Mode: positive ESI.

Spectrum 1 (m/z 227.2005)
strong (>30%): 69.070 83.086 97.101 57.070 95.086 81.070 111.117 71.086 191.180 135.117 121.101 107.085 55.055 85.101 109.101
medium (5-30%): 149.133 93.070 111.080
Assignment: Ion formula C14H27O2+; adduct and structure open. Elutes at 6.7 min.
Assigned peaks: 55.055 C4H7+; 57.070 C4H9+; 69.070 C5H9+; 71.086 C5H11+; 81.070 C6H9+; 83.086 C6H11+; 85.101 C6H13+; 93.070 C7H9+; 95.086 C7H11+; 97.101 C7H13+; 107.085 C8H11+; 109.101 C8H13+; 111.080 C7H11O+; 111.117 C8H15+; 191.180 C14H23+ (loss of 2 H2O)

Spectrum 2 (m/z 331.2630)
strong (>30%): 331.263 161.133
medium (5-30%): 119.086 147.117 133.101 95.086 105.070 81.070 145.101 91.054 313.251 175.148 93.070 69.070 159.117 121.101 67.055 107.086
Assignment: C22H35O2+; most likely C22H34O2 as [M+H]+. No structure assigned. Elutes at 6.7 min.
Assigned peaks: 67.055 C5H7+; 69.070 C5H9+; 81.070 C6H9+; 91.054 C7H7+; 93.070 C7H9+; 95.086 C7H11+; 105.070 C8H9+; 107.086 C8H11+; 119.086 C9H11+; 161.133 C12H17+; 175.148 C13H19+; 331.263 C22H35O2+ (precursor)

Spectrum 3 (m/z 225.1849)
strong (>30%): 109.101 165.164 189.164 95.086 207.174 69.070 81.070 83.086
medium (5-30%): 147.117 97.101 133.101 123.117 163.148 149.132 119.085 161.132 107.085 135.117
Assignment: Ion formula C14H25O2+; adduct and structure open. Elutes at 6.7 min.
Assigned peaks: 69.070 C5H9+; 81.070 C6H9+; 83.086 C6H11+; 95.086 C7H11+; 97.101 C7H13+; 107.085 C8H11+; 109.101 C8H13+; 119.085 C9H11+; 161.132 C12H17+ (loss of C2H8O2); 163.148 C12H19+ (loss of C2H6O2); 165.164 C12H21+ (loss of C2H4O2); 189.164 C14H21+ (loss of 2 H2O); 207.174 C14H23O+ (loss of H2O)

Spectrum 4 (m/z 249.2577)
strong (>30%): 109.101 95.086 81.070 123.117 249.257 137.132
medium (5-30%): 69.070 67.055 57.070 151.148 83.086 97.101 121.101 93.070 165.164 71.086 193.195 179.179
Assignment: Ion formula C18H33+; adduct and structure open. Elutes at 6.7 min.
Assigned peaks: 57.070 C4H9+; 67.055 C5H7+; 69.070 C5H9+; 71.086 C5H11+; 81.070 C6H9+; 83.086 C6H11+; 93.070 C7H9+; 95.086 C7H11+; 97.101 C7H13+; 109.101 C8H13+; 137.132 C10H17+; 151.148 C11H19+ (loss of C7H14); 165.164 C12H21+ (loss of C6H12); 179.179 C13H23+ (loss of C5H10); 193.195 C14H25+ (loss of C4H8); 249.257 C18H33+ (precursor)

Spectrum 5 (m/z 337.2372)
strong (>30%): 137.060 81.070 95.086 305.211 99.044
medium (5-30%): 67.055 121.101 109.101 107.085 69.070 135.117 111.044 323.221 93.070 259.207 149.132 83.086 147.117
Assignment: Ion formula C20H33O4+; adduct and structure open. Elutes at 6.7 min.
Assigned peaks: 67.055 C5H7+; 69.070 C5H9+; 81.070 C6H9+; 83.086 C6H11+; 93.070 C7H9+; 95.086 C7H11+; 99.044 C5H7O2+; 107.085 C8H11+; 109.101 C8H13+; 111.044 C6H7O2+; 137.060 C8H9O2+; 259.207 C18H27O+ (loss of C2H6O3); 305.211 C19H29O3+ (loss of CH4O); 323.221 C19H31O4+ (loss of CH2)

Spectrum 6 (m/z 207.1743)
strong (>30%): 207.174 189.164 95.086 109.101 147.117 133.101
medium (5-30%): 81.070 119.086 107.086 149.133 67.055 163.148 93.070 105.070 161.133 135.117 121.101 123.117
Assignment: Ion formula C14H23O+; adduct and structure open. Elutes at 6.7 min.
Assigned peaks: 67.055 C5H7+; 81.070 C6H9+; 93.070 C7H9+; 95.086 C7H11+; 105.070 C8H9+; 107.086 C8H11+; 109.101 C8H13+ (loss of C6H10O); 119.086 C9H11+ (loss of C5H12O); 161.133 C12H17+ (loss of C2H6O); 163.148 C12H19+ (loss of C2H4O); 189.164 C14H21+ (loss of H2O); 207.174 C14H23O+ (precursor)

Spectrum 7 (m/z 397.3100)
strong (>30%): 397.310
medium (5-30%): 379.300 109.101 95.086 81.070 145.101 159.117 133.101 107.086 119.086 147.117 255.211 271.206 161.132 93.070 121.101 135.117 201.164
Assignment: Ion formula C27H41O2+; adduct and structure open. Class: Steroids and steroid derivatives. Elutes at 6.7 min.
Assigned peaks: 81.070 C6H9+; 93.070 C7H9+; 95.086 C7H11+; 107.086 C8H11+; 109.101 C8H13+; 119.086 C9H11+; 161.132 C12H17+; 201.164 C15H21+; 255.211 C19H27+; 271.206 C19H27O+; 379.300 C27H39O+ (loss of H2O); 397.310 C27H41O2+ (precursor)

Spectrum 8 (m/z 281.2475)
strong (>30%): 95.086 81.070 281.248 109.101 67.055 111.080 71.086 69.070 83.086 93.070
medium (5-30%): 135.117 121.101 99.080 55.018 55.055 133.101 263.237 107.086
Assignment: Ion formula C18H33O2+; adduct and structure open. Elutes at 6.7 min.
Assigned peaks: 55.018 C3H3O+; 55.055 C4H7+; 67.055 C5H7+; 69.070 C5H9+; 71.086 C5H11+; 81.070 C6H9+; 83.086 C6H11+; 93.070 C7H9+; 95.086 C7H11+; 99.080 C6H11O+; 107.086 C8H11+; 109.101 C8H13+; 111.080 C7H11O+; 263.237 C18H31O+ (loss of H2O); 281.248 C18H33O2+ (precursor)

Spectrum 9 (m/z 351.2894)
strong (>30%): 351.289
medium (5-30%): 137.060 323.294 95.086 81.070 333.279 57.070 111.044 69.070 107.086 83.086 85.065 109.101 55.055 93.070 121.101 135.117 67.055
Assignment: Ion formula C22H39O3+; adduct and structure open. Elutes at 6.7 min.
Assigned peaks: 55.055 C4H7+; 57.070 C4H9+; 67.055 C5H7+; 69.070 C5H9+; 81.070 C6H9+; 83.086 C6H11+; 85.065 C5H9O+; 93.070 C7H9+; 95.086 C7H11+; 107.086 C8H11+; 109.101 C8H13+; 111.044 C6H7O2+; 137.060 C8H9O2+; 323.294 C21H39O2+ (loss of CO); 333.279 C22H37O2+ (loss of H2O); 351.289 C22H39O3+ (precursor)

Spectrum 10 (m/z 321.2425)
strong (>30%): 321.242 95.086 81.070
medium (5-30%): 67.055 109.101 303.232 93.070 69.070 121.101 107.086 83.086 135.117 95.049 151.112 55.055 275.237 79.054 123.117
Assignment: Ion formula C20H33O3+; adduct and structure open. Elutes at 6.8 min.
Assigned peaks: 55.055 C4H7+; 67.055 C5H7+; 69.070 C5H9+; 79.054 C6H7+; 81.070 C6H9+; 83.086 C6H11+; 93.070 C7H9+; 95.049 C6H7O+; 95.086 C7H11+; 107.086 C8H11+; 109.101 C8H13+; 151.112 C10H15O+; 275.237 C19H31O+ (loss of CH2O2); 303.232 C20H31O2+ (loss of H2O); 321.242 C20H33O3+ (precursor)

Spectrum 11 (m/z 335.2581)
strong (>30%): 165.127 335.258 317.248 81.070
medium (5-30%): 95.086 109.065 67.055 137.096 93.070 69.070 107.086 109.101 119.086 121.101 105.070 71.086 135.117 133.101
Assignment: Ion formula C21H35O3+; adduct and structure open. Elutes at 6.8 min.
Assigned peaks: 67.055 C5H7+; 69.070 C5H9+; 71.086 C5H11+; 81.070 C6H9+; 93.070 C7H9+; 95.086 C7H11+; 105.070 C8H9+; 107.086 C8H11+; 109.065 C7H9O+; 109.101 C8H13+; 119.086 C9H11+; 137.096 C9H13O+; 165.127 C11H17O+; 317.248 C21H33O2+ (loss of H2O); 335.258 C21H35O3+ (precursor)

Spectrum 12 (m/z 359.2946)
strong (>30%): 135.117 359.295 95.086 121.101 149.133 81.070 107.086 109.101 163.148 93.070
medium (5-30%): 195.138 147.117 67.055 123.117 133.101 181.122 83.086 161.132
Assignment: [M+H-H2O]+ of Lithocholic acid (C24H40O3); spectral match. CC(CCC(=O)O)C1CCC2C3CCC4CC(O)CCC4(C)C3CCC12C. Elutes at 6.8 min.
Assigned peaks: 67.055 C5H7+; 81.070 C6H9+; 83.086 C6H11+; 93.070 C7H9+; 95.086 C7H11+; 107.086 C8H11+; 109.101 C8H13+; 161.132 C12H17+; 163.148 C12H19+; 181.122 C11H17O2+; 195.138 C12H19O2+; 359.295 C24H39O2+ (precursor)

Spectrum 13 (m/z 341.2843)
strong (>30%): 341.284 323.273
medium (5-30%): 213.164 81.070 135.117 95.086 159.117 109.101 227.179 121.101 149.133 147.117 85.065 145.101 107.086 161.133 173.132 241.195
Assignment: Ion formula C24H37O+; adduct and structure open. Elutes at 6.8 min.
Assigned peaks: 81.070 C6H9+; 85.065 C5H9O+; 95.086 C7H11+; 107.086 C8H11+; 109.101 C8H13+; 161.133 C12H17+; 173.132 C13H17+; 213.164 C16H21+; 227.179 C17H23+; 241.195 C18H25+; 323.273 C24H35+ (loss of H2O); 341.284 C24H37O+ (precursor)
Candidates, with the chance of each: CC(CCC=O)C1CCC2C3CCC4CC(O)CCC4(C)C3=CCC12C as [M+H-H2O]+, p=4%; CC(=O)CCCC1CCC2C3CC=C4CC(O)CCC4(C)C3CCC12C as [M+H-H2O]+, p=3%; Lithocholic acid, CC(CCC(=O)O)C1CCC2C3CCC4CC(O)CCC4(C)C3CCC12C as [M+H-2H2O]+, p=3%; other, p=90%

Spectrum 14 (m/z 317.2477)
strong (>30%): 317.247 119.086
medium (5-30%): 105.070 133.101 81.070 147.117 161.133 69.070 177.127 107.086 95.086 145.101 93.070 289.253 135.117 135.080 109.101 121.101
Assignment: Ion formula C21H33O2+; adduct and structure open. Elutes at 6.8 min.
Assigned peaks: 69.070 C5H9+; 81.070 C6H9+; 93.070 C7H9+; 95.086 C7H11+; 105.070 C8H9+; 107.086 C8H11+; 109.101 C8H13+; 119.086 C9H11+; 135.080 C9H11O+; 161.133 C12H17+; 177.127 C12H17O+; 289.253 C20H33O+ (loss of CO); 317.247 C21H33O2+ (precursor)

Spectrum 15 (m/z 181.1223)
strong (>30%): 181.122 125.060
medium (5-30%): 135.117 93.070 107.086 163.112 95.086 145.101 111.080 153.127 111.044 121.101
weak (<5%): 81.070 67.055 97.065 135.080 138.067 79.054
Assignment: Ion formula C11H17O2+; adduct and structure open. Elutes at 6.8 min.
Assigned peaks: 67.055 C5H7+; 79.054 C6H7+; 81.070 C6H9+; 93.070 C7H9+ (loss of C4H8O2); 95.086 C7H11+ (loss of C4H6O2); 97.065 C6H9O+ (loss of C5H8O); 107.086 C8H11+ (loss of C3H6O2); 111.044 C6H7O2+ (loss of C5H10); 111.080 C7H11O+ (loss of C4H6O); 125.060 C7H9O2+ (loss of C4H8); 135.080 C9H11O+ (loss of C2H6O); 153.127 C10H17O+ (loss of CO); 163.112 C11H15O+ (loss of H2O); 181.122 C11H17O2+ (precursor)

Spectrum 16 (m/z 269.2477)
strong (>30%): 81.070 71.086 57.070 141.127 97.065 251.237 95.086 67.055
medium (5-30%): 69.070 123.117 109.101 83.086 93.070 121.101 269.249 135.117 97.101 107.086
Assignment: Ion formula C17H33O2+; adduct and structure open. Elutes at 6.8 min.
Assigned peaks: 57.070 C4H9+; 67.055 C5H7+; 69.070 C5H9+; 71.086 C5H11+; 81.070 C6H9+; 83.086 C6H11+; 93.070 C7H9+; 95.086 C7H11+; 97.065 C6H9O+; 97.101 C7H13+; 107.086 C8H11+; 109.101 C8H13+; 141.127 C9H17O+; 251.237 C17H31O+ (loss of H2O); 269.249 C17H33O2+ (precursor)

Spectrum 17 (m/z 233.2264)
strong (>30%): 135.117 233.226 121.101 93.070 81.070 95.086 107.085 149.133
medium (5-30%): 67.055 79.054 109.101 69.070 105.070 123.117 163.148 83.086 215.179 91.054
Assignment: Ion formula C17H29+; adduct and structure open. Elutes at 6.9 min.
Assigned peaks: 67.055 C5H7+; 69.070 C5H9+; 79.054 C6H7+; 81.070 C6H9+; 83.086 C6H11+; 91.054 C7H7+; 93.070 C7H9+; 95.086 C7H11+; 105.070 C8H9+; 107.085 C8H11+; 109.101 C8H13+; 163.148 C12H19+ (loss of C5H10); 233.226 C17H29+ (precursor)

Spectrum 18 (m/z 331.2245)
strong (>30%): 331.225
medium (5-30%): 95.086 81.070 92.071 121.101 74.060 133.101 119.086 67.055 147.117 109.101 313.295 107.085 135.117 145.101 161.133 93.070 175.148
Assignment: Ion formula C19H32NaO3+; adduct and structure open. This ion alone may not settle the call. Elutes at 6.9 min.
Assigned peaks: 67.055 C5H7+; 81.070 C6H9+; 93.070 C7H9+; 95.086 C7H11+; 107.085 C8H11+; 109.101 C8H13+; 119.086 C9H11+; 161.133 C12H17+; 175.148 C13H19+; 331.225 C19H32NaO3+ (precursor)

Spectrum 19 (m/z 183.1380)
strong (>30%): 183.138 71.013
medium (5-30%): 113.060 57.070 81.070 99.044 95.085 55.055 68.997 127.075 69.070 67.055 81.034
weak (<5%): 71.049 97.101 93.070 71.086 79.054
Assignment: Ion formula C11H19O2+; adduct and structure open. Elutes at 6.9 min.
Assigned peaks: 55.055 C4H7+; 57.070 C4H9+; 67.055 C5H7+; 68.997 C3HO2+; 69.070 C5H9+; 71.013 C3H3O2+; 71.049 C4H7O+; 71.086 C5H11+; 79.054 C6H7+; 81.034 C5H5O+; 81.070 C6H9+; 93.070 C7H9+ (loss of C4H10O2); 95.085 C7H11+ (loss of C4H8O2); 97.101 C7H13+ (loss of C4H6O2); 99.044 C5H7O2+ (loss of C6H12); 113.060 C6H9O2+ (loss of C5H10); 127.075 C7H11O2+ (loss of C4H8); 183.138 C11H19O2+ (precursor)

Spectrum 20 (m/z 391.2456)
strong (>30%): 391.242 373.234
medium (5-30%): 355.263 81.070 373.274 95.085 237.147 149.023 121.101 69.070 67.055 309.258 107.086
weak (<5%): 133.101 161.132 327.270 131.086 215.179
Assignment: C21H36NaO5+; most likely C21H36O5 as [M+Na]+. No structure assigned. Elutes at 7.0 min.
Assigned peaks: 67.055 C5H7+; 69.070 C5H9+; 81.070 C6H9+; 95.085 C7H11+; 107.086 C8H11+; 149.023 C8H5O3+; 161.132 C12H17+; 215.179 C16H23+; 237.147 C12H22NaO3+; 373.234 C21H34NaO4+ (loss of H2O); 391.242 C21H36NaO5+ (precursor)
Candidates for C21H36O5 [M+Na]+, with the chance of each: Carboprost, CCCCCC(C)(O)C=CC1C(O)CC(O)C1CC=CCCCC(=O)O, p=30%; CCC1CC1CC(O)CCC1C(O)CC(=O)C1CCCCCCC(=O)O, p=3%; other, p=67%

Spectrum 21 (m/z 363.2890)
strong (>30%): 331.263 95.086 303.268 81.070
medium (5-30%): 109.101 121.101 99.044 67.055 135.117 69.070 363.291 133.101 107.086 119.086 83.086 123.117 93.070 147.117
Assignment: Ion formula C23H39O3+; adduct and structure open. Elutes at 7.0 min.
Assigned peaks: 67.055 C5H7+; 69.070 C5H9+; 81.070 C6H9+; 83.086 C6H11+; 93.070 C7H9+; 95.086 C7H11+; 99.044 C5H7O2+; 107.086 C8H11+; 109.101 C8H13+; 119.086 C9H11+; 303.268 C21H35O+ (loss of C2H4O2); 331.263 C22H35O2+ (loss of CH4O); 363.291 C23H39O3+ (precursor)

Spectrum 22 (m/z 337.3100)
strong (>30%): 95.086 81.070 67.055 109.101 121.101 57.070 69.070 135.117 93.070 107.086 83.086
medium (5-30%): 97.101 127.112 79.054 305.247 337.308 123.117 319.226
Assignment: Ion formula C22H41O2+; adduct and structure open. Elutes at 7.0 min.
Assigned peaks: 57.070 C4H9+; 67.055 C5H7+; 69.070 C5H9+; 79.054 C6H7+; 81.070 C6H9+; 83.086 C6H11+; 93.070 C7H9+; 95.086 C7H11+; 97.101 C7H13+; 107.086 C8H11+; 109.101 C8H13+; 127.112 C8H15O+; 337.308 C22H41O2+ (precursor)

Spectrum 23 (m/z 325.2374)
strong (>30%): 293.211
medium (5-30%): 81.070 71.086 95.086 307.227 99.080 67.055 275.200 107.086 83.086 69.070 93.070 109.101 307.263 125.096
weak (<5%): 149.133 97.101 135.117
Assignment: C19H33O4+; most likely C19H32O4 as [M+H]+. No structure assigned. Elutes at 7.0 min.
Assigned peaks: 67.055 C5H7+; 69.070 C5H9+; 71.086 C5H11+; 81.070 C6H9+; 83.086 C6H11+; 93.070 C7H9+; 95.086 C7H11+; 97.101 C7H13+; 99.080 C6H11O+; 107.086 C8H11+; 109.101 C8H13+; 125.096 C8H13O+; 275.200 C18H27O2+ (loss of CH6O2); 293.211 C18H29O3+ (loss of CH4O); 307.227 C19H31O3+ (loss of H2O)

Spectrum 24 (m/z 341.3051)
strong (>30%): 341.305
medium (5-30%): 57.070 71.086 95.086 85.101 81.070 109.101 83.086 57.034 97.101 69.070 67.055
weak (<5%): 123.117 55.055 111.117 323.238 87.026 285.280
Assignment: [M+H-H2O]+ of MG 18:0, C21H42O4. Elutes at 7.0 min.
Assigned peaks: 55.055 C4H7+; 57.034 C3H5O+; 57.070 C4H9+; 67.055 C5H7+; 69.070 C5H9+; 71.086 C5H11+; 81.070 C6H9+; 83.086 C6H11+; 85.101 C6H13+; 95.086 C7H11+; 97.101 C7H13+; 109.101 C8H13+; 111.117 C8H15+; 285.280 C18H37O2+ (loss of C3H4O); 341.305 C21H41O3+ (precursor)

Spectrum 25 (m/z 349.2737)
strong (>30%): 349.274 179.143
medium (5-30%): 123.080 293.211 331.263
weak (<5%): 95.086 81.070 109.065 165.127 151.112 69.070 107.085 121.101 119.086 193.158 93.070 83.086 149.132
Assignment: C22H37O3+; most likely C22H36O3 as [M+H]+. No structure assigned. Elutes at 7.0 min.
Assigned peaks: 69.070 C5H9+; 81.070 C6H9+; 95.086 C7H11+; 107.085 C8H11+; 109.065 C7H9O+; 123.080 C8H11O+; 151.112 C10H15O+; 165.127 C11H17O+; 179.143 C12H19O+; 293.211 C18H29O3+ (loss of C4H8); 331.263 C22H35O2+ (loss of H2O); 349.274 C22H37O3+ (precursor)
Candidates for C22H36O3 [M+H]+, with the chance of each: 12,15-Epoxy-13,14-dimethyleicosa-10,12,14-trienoic acid, CCCCCc1oc(C=CCCCCCCCCC(=O)O)c(C)c1C, p=38%; other, p=62%

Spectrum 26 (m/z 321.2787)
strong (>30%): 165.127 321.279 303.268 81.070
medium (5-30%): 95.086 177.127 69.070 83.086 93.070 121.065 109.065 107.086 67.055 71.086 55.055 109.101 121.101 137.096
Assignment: Ion formula C21H37O2+; adduct and structure open. Elutes at 7.1 min.
Assigned peaks: 55.055 C4H7+; 67.055 C5H7+; 69.070 C5H9+; 71.086 C5H11+; 81.070 C6H9+; 83.086 C6H11+; 93.070 C7H9+; 95.086 C7H11+; 107.086 C8H11+; 109.065 C7H9O+; 109.101 C8H13+; 121.065 C8H9O+; 137.096 C9H13O+; 165.127 C11H17O+; 177.127 C12H17O+; 303.268 C21H35O+ (loss of H2O); 321.279 C21H37O2+ (precursor)

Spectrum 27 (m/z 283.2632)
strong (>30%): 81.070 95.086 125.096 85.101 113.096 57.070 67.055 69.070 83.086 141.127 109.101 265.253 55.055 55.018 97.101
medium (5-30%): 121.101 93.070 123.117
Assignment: C18H35O2+; most likely C18H34O2 as [M+H]+. No structure assigned. Elutes at 7.1 min.
Assigned peaks: 55.018 C3H3O+; 55.055 C4H7+; 57.070 C4H9+; 67.055 C5H7+; 69.070 C5H9+; 81.070 C6H9+; 83.086 C6H11+; 85.101 C6H13+; 93.070 C7H9+; 95.086 C7H11+; 97.101 C7H13+; 109.101 C8H13+; 113.096 C7H13O+; 125.096 C8H13O+; 141.127 C9H17O+; 265.253 C18H33O+ (loss of H2O)

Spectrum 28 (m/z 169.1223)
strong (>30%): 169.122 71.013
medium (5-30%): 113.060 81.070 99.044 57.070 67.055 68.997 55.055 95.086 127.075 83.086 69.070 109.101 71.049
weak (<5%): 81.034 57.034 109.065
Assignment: Ion formula C10H17O2+; adduct and structure open. Elutes at 7.1 min.
Assigned peaks: 55.055 C4H7+; 57.034 C3H5O+; 57.070 C4H9+; 67.055 C5H7+; 68.997 C3HO2+; 69.070 C5H9+; 71.013 C3H3O2+ (loss of C7H14); 71.049 C4H7O+ (loss of C6H10O); 81.034 C5H5O+ (loss of C5H12O); 81.070 C6H9+ (loss of C4H8O2); 83.086 C6H11+ (loss of C4H6O2); 95.086 C7H11+ (loss of C3H6O2); 99.044 C5H7O2+ (loss of C5H10); 109.065 C7H9O+ (loss of C3H8O); 109.101 C8H13+ (loss of C2H4O2); 113.060 C6H9O2+ (loss of C4H8); 127.075 C7H11O2+ (loss of C3H6); 169.122 C10H17O2+ (precursor)

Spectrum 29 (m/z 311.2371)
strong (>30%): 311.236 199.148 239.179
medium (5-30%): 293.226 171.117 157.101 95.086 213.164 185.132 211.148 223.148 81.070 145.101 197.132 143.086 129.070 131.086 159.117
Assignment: Ion formula C22H31O+; adduct and structure open. Elutes at 7.1 min.
Assigned peaks: 81.070 C6H9+; 95.086 C7H11+; 129.070 C10H9+; 143.086 C11H11+; 157.101 C12H13+; 171.117 C13H15+; 185.132 C14H17+; 197.132 C15H17+; 199.148 C15H19+; 211.148 C16H19+; 213.164 C16H21+ (loss of C6H10O); 223.148 C17H19+ (loss of C5H12O); 239.179 C18H23+ (loss of C4H8O); 293.226 C22H29+ (loss of H2O); 311.236 C22H31O+ (precursor)

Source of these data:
Source given for the study: environmental samples
Instrument: Q Exactive
Method: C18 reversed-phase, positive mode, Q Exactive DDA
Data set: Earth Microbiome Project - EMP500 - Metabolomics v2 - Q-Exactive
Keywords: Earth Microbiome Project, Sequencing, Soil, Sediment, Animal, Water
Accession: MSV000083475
